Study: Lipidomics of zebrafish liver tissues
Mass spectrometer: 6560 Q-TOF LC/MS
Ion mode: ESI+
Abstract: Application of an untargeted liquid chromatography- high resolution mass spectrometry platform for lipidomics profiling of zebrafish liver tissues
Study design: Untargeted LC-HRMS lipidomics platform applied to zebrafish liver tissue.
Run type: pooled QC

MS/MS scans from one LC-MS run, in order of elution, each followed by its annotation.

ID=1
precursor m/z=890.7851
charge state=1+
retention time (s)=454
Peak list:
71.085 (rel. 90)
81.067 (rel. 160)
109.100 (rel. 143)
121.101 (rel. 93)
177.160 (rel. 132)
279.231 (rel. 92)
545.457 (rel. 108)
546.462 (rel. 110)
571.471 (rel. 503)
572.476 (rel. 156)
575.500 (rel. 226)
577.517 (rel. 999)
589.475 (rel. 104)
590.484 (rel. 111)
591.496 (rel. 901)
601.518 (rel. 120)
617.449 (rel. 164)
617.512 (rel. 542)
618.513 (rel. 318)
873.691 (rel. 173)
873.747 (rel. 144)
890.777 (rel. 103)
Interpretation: C55H104NO7+; most likely C55H100O7 as [M+NH4]+. No structure assigned. Class: Glycerolipids. (p = 0.98).
Assigned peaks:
- 71.085 = C5H11+
- 109.100 = C8H13+
- 121.101 = C9H13+
- 279.231 = C18H31O2+
- 545.457 = C35H61O4+
- 546.462 = C35H62O4+•
- 575.500 = C37H67O4+
- 577.517 = C37H69O4+
- 591.496 = C37H67O5+
- 601.518 = C39H69O4+
- 617.512 = C39H69O5+
- 890.777 = C55H104NO7+ precursor

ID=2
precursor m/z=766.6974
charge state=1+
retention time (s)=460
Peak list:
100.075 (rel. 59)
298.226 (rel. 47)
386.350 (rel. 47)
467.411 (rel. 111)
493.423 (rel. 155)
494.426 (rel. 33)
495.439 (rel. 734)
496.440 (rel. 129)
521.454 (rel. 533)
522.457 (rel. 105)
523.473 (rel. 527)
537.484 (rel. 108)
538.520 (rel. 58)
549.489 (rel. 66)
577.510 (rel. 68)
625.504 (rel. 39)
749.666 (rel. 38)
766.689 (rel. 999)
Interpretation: Lipid: TG 44:1 (C47H88O6, [M+NH4]+). Sum composition; the individual chains are not resolved.
Assigned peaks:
- 100.075 = C5H10NO+
- 467.411 = C29H55O4+
- 493.423 = C31H57O4+
- 495.439 = C31H59O4+
- 521.454 = C33H61O4+
- 523.473 = C33H63O4+
- 537.484 = C34H65O4+
- 538.520 = C34H68NO3+
- 549.489 = C35H65O4+
- 749.666 = C47H89O6+ loss of NH3
- 766.689 = C47H92NO6+ precursor

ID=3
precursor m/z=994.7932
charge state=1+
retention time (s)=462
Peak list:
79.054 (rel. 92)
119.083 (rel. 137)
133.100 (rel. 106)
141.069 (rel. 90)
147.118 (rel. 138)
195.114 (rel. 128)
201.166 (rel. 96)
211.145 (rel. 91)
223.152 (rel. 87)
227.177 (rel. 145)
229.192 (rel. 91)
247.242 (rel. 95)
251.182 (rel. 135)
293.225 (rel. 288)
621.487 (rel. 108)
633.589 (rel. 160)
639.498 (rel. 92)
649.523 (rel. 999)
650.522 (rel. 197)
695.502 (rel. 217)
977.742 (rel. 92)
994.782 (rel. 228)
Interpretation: Ion formula C65H104NO6+; adduct and structure open. Class: Glycerolipids. (p = 0.98).
Assigned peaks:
- 79.054 = C6H7+
- 133.100 = C10H13+
- 141.069 = C11H9+
- 247.242 = C18H31+
- 293.225 = C22H29+
- 621.487 = C41H65O4+
- 639.498 = C41H67O5+
- 650.522 = C43H70O4+•
- 695.502 = C47H67O4+
- 994.782 = C65H104NO6+ precursor

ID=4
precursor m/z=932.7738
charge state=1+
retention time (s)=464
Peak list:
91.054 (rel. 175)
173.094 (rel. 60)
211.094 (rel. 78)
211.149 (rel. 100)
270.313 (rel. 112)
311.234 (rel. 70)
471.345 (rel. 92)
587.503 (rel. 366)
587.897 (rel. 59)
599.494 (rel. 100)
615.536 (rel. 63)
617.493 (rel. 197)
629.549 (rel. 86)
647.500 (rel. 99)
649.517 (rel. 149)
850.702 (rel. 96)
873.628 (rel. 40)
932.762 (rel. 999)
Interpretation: Ion formula C60H102NO6+; adduct and structure open. Class: Glycerolipids. (p = 0.98).
Assigned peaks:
- 91.054 = C7H7+
- 270.313 = C18H40N+
- 471.345 = C30H47O4+
- 587.503 = C38H67O4+
- 599.494 = C38H65NO4+•
- 615.536 = C40H71O4+
- 617.493 = C42H65O3+
- 629.549 = C41H73O4+
- 647.500 = C43H67O4+
- 649.517 = C43H69O4+
- 850.702 = C58H92NO3+ loss of C2H10O3
- 932.762 = C60H102NO6+ precursor

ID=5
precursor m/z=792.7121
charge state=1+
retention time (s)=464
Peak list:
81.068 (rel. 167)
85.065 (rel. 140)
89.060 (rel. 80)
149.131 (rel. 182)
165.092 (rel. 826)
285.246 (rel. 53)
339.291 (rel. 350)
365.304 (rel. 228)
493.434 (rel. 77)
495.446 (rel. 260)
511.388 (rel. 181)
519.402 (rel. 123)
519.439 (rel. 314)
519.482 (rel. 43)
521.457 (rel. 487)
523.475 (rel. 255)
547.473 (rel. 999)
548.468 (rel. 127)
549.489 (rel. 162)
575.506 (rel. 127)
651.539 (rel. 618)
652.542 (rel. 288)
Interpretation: Ion formula C49H94NO6+; adduct and structure open. Class: Glycerolipids. (p = 1.00).
Assigned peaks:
- 85.065 = C5H9O+
- 165.092 = C10H13O2+
- 365.304 = C23H41O3+
- 511.388 = C29H53NO6+•
- 519.439 = C33H59O4+
- 521.457 = C33H61O4+
- 523.475 = C33H63O4+
- 547.473 = C35H63O4+
- 548.468 = C34H62NO4+
- 549.489 = C35H65O4+
- 575.506 = C37H67O4+
- 651.539 = C39H73NO6+•

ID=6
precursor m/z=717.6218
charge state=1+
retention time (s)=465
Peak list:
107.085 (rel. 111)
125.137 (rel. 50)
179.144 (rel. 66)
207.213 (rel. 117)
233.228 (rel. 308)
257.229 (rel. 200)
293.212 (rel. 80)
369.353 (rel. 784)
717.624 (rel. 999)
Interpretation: Unassigned.

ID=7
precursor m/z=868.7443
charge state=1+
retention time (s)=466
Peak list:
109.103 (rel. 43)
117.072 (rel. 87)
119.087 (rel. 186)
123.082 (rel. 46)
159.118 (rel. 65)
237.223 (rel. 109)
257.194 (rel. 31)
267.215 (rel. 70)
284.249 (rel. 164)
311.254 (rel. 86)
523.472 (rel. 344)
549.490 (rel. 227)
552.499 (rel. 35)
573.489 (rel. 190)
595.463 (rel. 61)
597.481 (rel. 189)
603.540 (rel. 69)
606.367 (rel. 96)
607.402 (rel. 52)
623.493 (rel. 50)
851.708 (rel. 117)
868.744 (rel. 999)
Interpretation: Ion formula C55H98NO6+; adduct and structure open. Class: Glycerolipids. (p = 1.00).
Assigned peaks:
- 159.118 = C12H15+
- 284.249 = C21H32+•
- 523.472 = C33H63O4+
- 552.499 = C34H66NO4+
- 573.489 = C37H65O4+
- 595.463 = C38H61NO4+•
- 623.493 = C40H65NO4+•
- 851.708 = C55H95O6+ loss of NH3
- 868.744 = C55H98NO6+ precursor

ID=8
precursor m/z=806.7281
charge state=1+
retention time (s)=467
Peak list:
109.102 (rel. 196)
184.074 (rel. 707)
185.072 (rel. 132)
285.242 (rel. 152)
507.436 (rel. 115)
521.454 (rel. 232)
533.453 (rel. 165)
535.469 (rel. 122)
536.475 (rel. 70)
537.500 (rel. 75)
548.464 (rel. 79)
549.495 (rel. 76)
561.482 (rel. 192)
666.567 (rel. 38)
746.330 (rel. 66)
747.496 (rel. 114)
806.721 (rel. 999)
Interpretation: Level 3: TG 47:2 | C50H92O6 | [M+NH4]+. Sum composition; the individual chains are not resolved.
Assigned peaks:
- 109.102 = C8H13+
- 285.242 = C17H33O3+
- 521.454 = C33H61O4+
- 533.453 = C34H61O4+
- 535.469 = C34H63O4+
- 548.464 = C34H62NO4+
- 666.567 = C40H76NO6+
- 806.721 = C50H96NO6+ precursor

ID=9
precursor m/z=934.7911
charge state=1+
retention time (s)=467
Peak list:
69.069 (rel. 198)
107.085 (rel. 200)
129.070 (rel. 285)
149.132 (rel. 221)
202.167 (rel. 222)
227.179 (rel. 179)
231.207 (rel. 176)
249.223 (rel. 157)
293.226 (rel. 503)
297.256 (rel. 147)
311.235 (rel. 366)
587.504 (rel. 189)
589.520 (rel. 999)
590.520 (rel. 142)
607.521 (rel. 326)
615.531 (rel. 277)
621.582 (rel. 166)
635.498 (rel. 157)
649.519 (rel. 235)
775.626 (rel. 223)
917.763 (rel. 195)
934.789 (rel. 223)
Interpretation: Ion formula C60H104NO6+; adduct and structure open. Class: Glycerolipids. (p = 0.94).
Assigned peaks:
- 107.085 = C8H11+
- 129.070 = C10H9+
- 149.132 = C11H17+
- 227.179 = C17H23+
- 293.226 = C22H29+
- 297.256 = C22H33+
- 311.235 = C22H31O+
- 587.504 = C38H67O4+
- 589.520 = C38H69O4+
- 615.531 = C40H71O4+
- 621.582 = C40H77O4+
- 649.519 = C43H69O4+
- 775.626 = C51H83O5+
- 917.763 = C60H101O6+ loss of NH3
- 934.789 = C60H104NO6+ precursor

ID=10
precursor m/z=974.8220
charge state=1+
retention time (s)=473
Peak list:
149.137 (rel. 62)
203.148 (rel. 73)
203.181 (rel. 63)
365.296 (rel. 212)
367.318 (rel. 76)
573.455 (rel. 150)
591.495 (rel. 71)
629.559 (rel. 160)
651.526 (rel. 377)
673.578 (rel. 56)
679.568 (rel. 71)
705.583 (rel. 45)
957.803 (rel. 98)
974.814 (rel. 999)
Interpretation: Ion formula C63H108NO6+; adduct and structure open. Class: Glycerolipids. (p = 1.00).
Assigned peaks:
- 367.318 = C23H43O3+
- 573.455 = C39H59NO2+•
- 591.495 = C37H67O5+
- 651.526 = C42H69NO4+•
- 673.578 = C43H77O5+
- 679.568 = C45H75O4+
- 705.583 = C47H77O4+
- 974.814 = C63H108NO6+ precursor

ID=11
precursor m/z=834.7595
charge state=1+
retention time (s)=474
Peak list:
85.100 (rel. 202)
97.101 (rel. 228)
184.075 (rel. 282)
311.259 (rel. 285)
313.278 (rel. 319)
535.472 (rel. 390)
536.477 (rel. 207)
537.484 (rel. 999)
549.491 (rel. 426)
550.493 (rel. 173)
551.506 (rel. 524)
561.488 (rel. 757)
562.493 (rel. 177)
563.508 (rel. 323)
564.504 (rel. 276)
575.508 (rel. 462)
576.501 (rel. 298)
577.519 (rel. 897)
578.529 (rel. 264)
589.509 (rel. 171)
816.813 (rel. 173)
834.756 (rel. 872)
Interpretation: Ion formula C52H100NO6+; adduct and structure open. Class: Glycerolipids. (p = 0.98).
Assigned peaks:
- 85.100 = C6H13+
- 97.101 = C7H13+
- 184.075 = C12H10NO+
- 311.259 = C19H35O3+
- 313.278 = C22H35N+•
- 535.472 = C34H63O4+
- 537.484 = C34H65O4+
- 549.491 = C35H65O4+
- 551.506 = C35H67O4+
- 561.488 = C36H65O4+
- 576.501 = C36H66NO4+
- 577.519 = C37H69O4+
- 589.509 = C37H67NO4+•
- 834.756 = C52H100NO6+ precursor

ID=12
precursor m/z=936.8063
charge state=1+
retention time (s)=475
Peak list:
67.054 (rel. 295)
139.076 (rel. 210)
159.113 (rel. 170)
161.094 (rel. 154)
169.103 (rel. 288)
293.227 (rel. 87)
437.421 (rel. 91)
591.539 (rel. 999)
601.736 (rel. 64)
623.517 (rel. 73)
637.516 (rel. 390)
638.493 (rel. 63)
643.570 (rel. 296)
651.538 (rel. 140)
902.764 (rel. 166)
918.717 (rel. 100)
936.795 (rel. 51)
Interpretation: Ion formula C60H106NO6+; adduct and structure open. Class: Glycerolipids. (p = 1.00).
Assigned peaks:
- 67.054 = C5H7+
- 293.227 = C22H29+
- 591.539 = C41H69NO+•
- 637.516 = C42H69O4+
- 651.538 = C43H71O4+
- 902.764 = C59H100NO5+ loss of CH6O
- 936.795 = C60H106NO6+ precursor

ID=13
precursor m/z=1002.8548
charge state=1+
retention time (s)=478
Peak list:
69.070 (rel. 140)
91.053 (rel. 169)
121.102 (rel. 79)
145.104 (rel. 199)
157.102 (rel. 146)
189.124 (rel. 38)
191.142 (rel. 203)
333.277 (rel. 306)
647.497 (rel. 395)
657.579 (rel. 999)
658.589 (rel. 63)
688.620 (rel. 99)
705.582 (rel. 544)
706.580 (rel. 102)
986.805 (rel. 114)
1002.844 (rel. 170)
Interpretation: [M+NH4]+ of TG 62:9, C65H108O6 (rule-based lipid annotation).
Assigned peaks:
- 69.070 = C5H9+
- 121.102 = C9H13+
- 191.142 = C13H19O+
- 333.277 = C22H37O2+
- 657.579 = C43H77O4+
- 658.589 = C46H76NO+
- 688.620 = C44H82NO4+
- 705.582 = C47H77O4+
- 706.580 = C46H76NO4+
- 1002.844 = C65H112NO6+ precursor

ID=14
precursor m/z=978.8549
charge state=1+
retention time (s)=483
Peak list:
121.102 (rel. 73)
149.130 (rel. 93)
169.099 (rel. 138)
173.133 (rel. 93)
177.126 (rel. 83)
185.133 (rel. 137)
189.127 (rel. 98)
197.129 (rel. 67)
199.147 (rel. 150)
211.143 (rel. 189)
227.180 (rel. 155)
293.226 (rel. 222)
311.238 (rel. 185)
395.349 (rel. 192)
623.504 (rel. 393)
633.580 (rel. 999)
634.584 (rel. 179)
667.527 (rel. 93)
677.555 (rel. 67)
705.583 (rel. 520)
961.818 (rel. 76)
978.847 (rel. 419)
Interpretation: [M+NH4]+ of TG 60:7, C63H108O6 (rule-based lipid annotation). Sum composition; the individual chains are not resolved.
Assigned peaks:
- 173.133 = C13H17+
- 185.133 = C14H17+
- 189.127 = C13H17O+
- 199.147 = C15H19+
- 227.180 = C17H23+
- 293.226 = C22H29+
- 311.238 = C22H31O+
- 395.349 = C25H47O3+
- 623.504 = C41H67O4+
- 633.580 = C41H77O4+
- 667.527 = C43H71O5+
- 705.583 = C47H77O4+
- 961.818 = C63H109O6+ loss of NH3
- 978.847 = C63H112NO6+ precursor

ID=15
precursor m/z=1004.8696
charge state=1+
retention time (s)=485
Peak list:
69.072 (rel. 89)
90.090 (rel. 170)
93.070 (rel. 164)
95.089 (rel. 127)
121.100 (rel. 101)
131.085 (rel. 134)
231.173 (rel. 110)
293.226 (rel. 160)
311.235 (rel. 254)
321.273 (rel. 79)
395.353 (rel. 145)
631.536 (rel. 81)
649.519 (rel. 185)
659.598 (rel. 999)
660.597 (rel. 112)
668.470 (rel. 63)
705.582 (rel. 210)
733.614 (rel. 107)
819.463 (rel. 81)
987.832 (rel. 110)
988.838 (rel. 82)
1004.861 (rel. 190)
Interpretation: Ion formula C65H114NO6+; adduct and structure open. Class: Glycerolipids. (p = 0.97).
Assigned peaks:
- 93.070 = C7H9+
- 131.085 = C10H11+
- 231.173 = C16H23O+
- 293.226 = C22H29+
- 311.235 = C22H31O+
- 395.353 = C25H47O3+
- 649.519 = C43H69O4+
- 659.598 = C43H79O4+
- 705.582 = C47H77O4+
- 733.614 = C49H81O4+
- 987.832 = C65H111O6+ loss of NH3
- 988.838 = C64H110NO6+ loss of CH4
- 1004.861 = C65H114NO6+ precursor

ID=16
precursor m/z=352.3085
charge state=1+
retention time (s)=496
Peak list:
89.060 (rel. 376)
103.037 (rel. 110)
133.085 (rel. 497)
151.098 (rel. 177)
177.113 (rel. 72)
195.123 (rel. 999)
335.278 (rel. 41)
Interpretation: C18H42NO5+; most likely C18H38O5 as [M+NH4]+. No structure assigned. Class: Organooxygen compounds. (p = 0.94).
Assigned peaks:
- 195.123 = C8H19O5+
- 335.278 = C18H39O5+ loss of NH3
Ranked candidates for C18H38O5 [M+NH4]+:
- 2-[2-[2-(2-decoxyethoxy)ethoxy]ethoxy]ethanol, CCCCCCCCCCOCCOCCOCCOCCO, p=0.19
- 2-[2-[2-[2-(8-methylnonoxy)ethoxy]ethoxy]ethoxy]ethanol, CC(C)CCCCCCCOCCOCCOCCOCCO, p=0.05
- not listed, p=0.76

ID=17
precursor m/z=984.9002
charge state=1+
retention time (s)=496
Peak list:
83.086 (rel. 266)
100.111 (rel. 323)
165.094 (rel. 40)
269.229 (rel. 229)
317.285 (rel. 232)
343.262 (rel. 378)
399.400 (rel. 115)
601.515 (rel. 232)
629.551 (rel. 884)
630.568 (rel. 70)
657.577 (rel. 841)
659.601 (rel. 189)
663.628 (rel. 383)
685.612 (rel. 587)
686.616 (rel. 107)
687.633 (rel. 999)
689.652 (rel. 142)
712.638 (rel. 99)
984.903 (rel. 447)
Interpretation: Ion formula C63H118NO6+; adduct and structure open. Class: Glycerolipids. (p = 1.00).
Assigned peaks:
- 83.086 = C6H11+
- 317.285 = C22H37O+
- 343.262 = C23H35O2+
- 399.400 = C29H51+
- 601.515 = C39H69O4+
- 629.551 = C41H73O4+
- 630.568 = C37H76NO6+
- 657.577 = C43H77O4+
- 663.628 = C43H83O4+
- 685.612 = C45H81O4+
- 984.903 = C63H118NO6+ precursor

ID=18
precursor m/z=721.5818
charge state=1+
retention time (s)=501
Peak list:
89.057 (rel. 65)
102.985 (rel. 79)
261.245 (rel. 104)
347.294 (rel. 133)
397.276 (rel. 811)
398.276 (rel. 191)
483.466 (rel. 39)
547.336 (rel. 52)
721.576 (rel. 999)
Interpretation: No confident match or formula.

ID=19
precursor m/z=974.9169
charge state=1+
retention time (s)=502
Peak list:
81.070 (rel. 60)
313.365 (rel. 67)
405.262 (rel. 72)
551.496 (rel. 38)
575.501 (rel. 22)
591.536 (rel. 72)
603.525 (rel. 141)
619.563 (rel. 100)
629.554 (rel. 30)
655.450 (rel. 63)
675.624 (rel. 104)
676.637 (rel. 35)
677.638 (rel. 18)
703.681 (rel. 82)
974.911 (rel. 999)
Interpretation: Ion formula C62H120NO6+; adduct and structure open. Class: Glycerolipids. (p = 1.00).
Assigned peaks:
- 81.070 = C6H9+
- 405.262 = C24H37O5+
- 575.501 = C37H67O4+
- 591.536 = C38H71O4+
- 603.525 = C38H69NO4+•
- 619.563 = C40H75O4+
- 675.624 = C44H83O4+
- 974.911 = C62H120NO6+ precursor

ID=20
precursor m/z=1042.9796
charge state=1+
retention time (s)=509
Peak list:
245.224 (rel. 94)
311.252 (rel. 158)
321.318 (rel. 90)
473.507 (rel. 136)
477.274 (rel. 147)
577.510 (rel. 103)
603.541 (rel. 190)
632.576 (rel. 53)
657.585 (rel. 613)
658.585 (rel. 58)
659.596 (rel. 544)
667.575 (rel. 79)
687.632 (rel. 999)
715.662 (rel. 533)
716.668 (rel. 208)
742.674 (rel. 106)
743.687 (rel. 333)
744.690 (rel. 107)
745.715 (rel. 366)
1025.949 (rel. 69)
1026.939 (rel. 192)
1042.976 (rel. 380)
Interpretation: Ion formula probably C67H128NO6+.
Assigned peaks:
- 473.507 = C34H65+
- 657.585 = C43H77O4+
- 659.596 = C43H79O4+
- 687.632 = C45H83O4+
- 715.662 = C47H87O4+
- 716.668 = C47H88O4+•
- 742.674 = C48H88NO4+
- 743.687 = C49H91O4+
- 1025.949 = C67H125O6+ loss of NH3
- 1026.939 = C66H124NO6+ loss of CH4
- 1042.976 = C67H128NO6+ precursor

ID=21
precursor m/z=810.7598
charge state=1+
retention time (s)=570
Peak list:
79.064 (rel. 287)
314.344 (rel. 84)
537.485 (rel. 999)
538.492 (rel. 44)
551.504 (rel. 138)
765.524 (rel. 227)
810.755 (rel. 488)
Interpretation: [M+NH4]+ of TG 47:0, C50H96O6 (rule-based lipid annotation). Sum composition; the individual chains are not resolved.
Assigned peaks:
- 537.485 = C34H65O4+
- 551.504 = C35H67O4+
- 810.755 = C50H100NO6+ precursor

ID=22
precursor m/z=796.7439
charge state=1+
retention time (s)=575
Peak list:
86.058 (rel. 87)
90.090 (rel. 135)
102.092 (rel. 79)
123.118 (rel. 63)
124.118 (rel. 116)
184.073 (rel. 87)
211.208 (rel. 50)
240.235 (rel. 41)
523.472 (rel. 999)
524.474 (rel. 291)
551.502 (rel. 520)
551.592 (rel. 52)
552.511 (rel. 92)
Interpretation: Ion formula C49H98NO6+; adduct and structure open. Class: Glycerolipids. (p = 1.00).
Assigned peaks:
- 123.118 = C9H15+
- 523.472 = C33H63O4+
- 551.502 = C35H67O4+

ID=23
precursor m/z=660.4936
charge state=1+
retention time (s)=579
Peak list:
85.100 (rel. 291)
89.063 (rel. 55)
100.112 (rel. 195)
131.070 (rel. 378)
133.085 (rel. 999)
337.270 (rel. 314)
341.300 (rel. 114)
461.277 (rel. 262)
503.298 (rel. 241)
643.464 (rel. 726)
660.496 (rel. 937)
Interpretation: Level 4: C36H67N3O6 | [M+Na]+.
Assigned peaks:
- 85.100 = C6H13+
- 100.112 = C6H14N+
- 131.070 = C6H11O3+
- 461.277 = C24H40NNaO6+•
- 643.464 = C36H64N2NaO6+ loss of NH3
- 660.496 = C36H67N3NaO6+ precursor

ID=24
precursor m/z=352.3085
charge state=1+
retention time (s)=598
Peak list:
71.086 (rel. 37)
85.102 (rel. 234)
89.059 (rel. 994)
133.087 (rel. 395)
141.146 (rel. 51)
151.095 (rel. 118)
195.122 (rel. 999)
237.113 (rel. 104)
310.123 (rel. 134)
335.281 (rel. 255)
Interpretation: C18H42NO5+; most likely C18H38O5 as [M+NH4]+. No structure assigned. Class: Organooxygen compounds. (p = 0.96).
Assigned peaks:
- 151.095 = C6H15O4+
- 195.122 = C8H19O5+
Ranked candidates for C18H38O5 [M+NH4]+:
- 2-[2-[2-(2-decoxyethoxy)ethoxy]ethoxy]ethanol, CCCCCCCCCCOCCOCCOCCOCCO, p=0.20
- 2-[2-[2-[2-(8-methylnonoxy)ethoxy]ethoxy]ethoxy]ethanol, CC(C)CCCCCCCOCCOCCOCCOCCO, p=0.05
- not listed, p=0.75

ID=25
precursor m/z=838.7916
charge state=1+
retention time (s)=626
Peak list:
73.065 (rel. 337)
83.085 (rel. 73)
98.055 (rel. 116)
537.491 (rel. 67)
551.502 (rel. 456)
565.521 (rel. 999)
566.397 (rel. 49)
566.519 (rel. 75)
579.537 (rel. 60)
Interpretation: Lipid: TG 49:0 (C52H100O6, [M+NH4]+). Only the total of carbons and double bonds is known.
Assigned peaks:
- 73.065 = C4H9O+
- 83.085 = C6H11+
- 551.502 = C35H67O4+
- 565.521 = C36H69O4+
- 579.537 = C37H71O4+

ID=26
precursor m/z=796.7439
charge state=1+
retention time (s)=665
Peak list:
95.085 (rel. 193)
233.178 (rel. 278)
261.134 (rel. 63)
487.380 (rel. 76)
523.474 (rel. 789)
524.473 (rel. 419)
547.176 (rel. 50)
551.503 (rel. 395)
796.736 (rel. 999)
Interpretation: Ion formula C49H98NO6+; adduct and structure open. Class: Glycerolipids. (p = 1.00).
Assigned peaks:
- 95.085 = C7H11+
- 233.178 = C15H23NO+•
- 261.134 = C12H21O6+
- 523.474 = C33H63O4+
- 551.503 = C35H67O4+
- 796.736 = C49H98NO6+ precursor

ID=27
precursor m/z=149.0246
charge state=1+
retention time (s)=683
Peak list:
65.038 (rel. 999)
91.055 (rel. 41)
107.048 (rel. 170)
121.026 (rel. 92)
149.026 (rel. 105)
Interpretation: Ion formula C8H5O3+; adduct and structure open. (p = 1.00).
Assigned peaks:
- 65.038 = C5H5+ loss of C3O3
